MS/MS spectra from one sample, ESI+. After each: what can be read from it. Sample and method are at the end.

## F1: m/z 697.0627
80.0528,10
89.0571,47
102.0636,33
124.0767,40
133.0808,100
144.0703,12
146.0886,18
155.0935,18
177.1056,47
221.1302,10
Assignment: Best formula C20H18F2N8O16S as [M+H]+; not identified further. Retention 5.1 min.
Fragment ions: 133.0808 = C7H11F2+

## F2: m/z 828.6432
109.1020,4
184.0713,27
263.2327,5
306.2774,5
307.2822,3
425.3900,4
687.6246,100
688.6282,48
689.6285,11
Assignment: Ion formula C47H91NO8P+; adduct and structure open. Likely class: Glycerophospholipids. Retention 10.0 min.
Fragment ions: 184.0713 = C5H15NO4P+ | 306.2774 = C20H36NO+ | 687.6246 = C45H83O4+

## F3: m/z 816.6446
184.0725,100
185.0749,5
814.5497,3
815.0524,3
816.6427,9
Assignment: PC 38:1, C46H90NO8P, [M+H]+; phosphatidylcholine by its class-specific fragments. Retention 10.3 min.
Fragment ions: 184.0725 = C5H15NO4P+ | 816.6427 = precursor

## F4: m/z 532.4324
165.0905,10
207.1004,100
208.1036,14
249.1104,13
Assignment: Ion C33H58NO4+, likely [M+NH4]+ of C33H54O4; structure open. Retention 11.0 min.
Fragment ions: 165.0905 = C10H13O2+ | 207.1004 = C12H15O3+ | 249.1104 = C14H17O4+
Possible structures for C33H54O4 [M+NH4]+ (probability): C=C(CCCC(C)CCCC(C)CCCC(C)C)CCc1c(C)c(OC(C)=O)c(C)c(C)c1OC(C)=O (in silico), p=0.11 | CCCCCCCCCCCCCCCCC(C)=CCc1c(C)c(OC(C)=O)c(C)c(C)c1OC(C)=O, p=0.06 | not listed, p=0.83

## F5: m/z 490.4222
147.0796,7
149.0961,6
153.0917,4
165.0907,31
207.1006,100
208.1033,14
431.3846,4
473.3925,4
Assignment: Formula C31H52O3, ion [M+NH4]+. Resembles alpha-TOCHOPHERYL ACETATE (CC(=O)Oc1c(C)c(C)c2c(c1C)CCC(C)(CCCC(C)CCCC(C)CCCC(C)C)O2) but not peak for peak; possibly an isomer. Chain isomers are possible. Retention 11.4 min.
Fragment ions: 147.0796 = C10H11O+ | 149.0961 = C10H13O+ | 165.0907 = C10H13O2+ | 207.1006 = C12H15O3+ | 431.3846 = C29H51O2+ loss of C2H5NO

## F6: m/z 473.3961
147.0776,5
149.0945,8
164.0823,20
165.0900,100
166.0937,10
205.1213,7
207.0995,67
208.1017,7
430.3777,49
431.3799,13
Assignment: [M+H]+ of C31H52O3. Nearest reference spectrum alpha-TOCHOPHERYL ACETATE, CC(=O)Oc1c(C)c(C)c2c(c1C)CCC(C)(CCCC(C)CCCC(C)CCCC(C)C)O2; the fit is partial, so an isomer is as likely. Branching and double-bond position are not determined by this spectrum. Retention 11.5 min.
Fragment ions: 149.0945 = C10H13O+ | 165.0900 = C10H13O2+ | 207.0995 = C12H15O3+

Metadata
Source given for the study: food metagenome
Acquired on: maXis
Study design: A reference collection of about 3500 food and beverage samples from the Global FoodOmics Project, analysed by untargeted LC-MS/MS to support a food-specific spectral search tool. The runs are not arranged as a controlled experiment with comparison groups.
Extract: ethanol
Method: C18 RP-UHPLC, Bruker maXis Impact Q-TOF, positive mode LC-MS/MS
Material: food and beverage
Title: Global Foodomics dataset 3500
Accession: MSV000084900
